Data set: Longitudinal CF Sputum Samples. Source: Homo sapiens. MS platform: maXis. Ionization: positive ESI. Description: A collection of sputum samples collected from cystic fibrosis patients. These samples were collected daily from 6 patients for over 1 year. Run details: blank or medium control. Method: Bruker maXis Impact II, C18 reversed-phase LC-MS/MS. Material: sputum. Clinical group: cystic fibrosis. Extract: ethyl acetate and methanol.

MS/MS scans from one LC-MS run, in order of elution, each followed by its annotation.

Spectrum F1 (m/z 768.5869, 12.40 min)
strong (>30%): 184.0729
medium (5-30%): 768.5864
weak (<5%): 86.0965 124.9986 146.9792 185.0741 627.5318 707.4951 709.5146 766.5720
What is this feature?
Level 3: PC O-36:4 | C44H82NO7P | [M+H]+.

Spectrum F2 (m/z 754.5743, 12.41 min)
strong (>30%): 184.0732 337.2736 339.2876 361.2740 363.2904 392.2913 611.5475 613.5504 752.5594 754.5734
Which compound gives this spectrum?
Ion formula C43H81NO7P+; adduct and structure open. Class: Glycerophospholipids. Estimated probability 0.94.

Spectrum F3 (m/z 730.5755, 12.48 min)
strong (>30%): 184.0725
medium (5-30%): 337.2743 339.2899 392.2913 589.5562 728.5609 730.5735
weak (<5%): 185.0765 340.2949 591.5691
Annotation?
Assigned ions: 589.5562 C39H73O3+, 339.2899 C21H39O3+, 337.2743 C21H37O3+. Ion formula C41H81NO7P+; adduct and structure open. Class: Glycerophospholipids. Estimated probability 0.91.
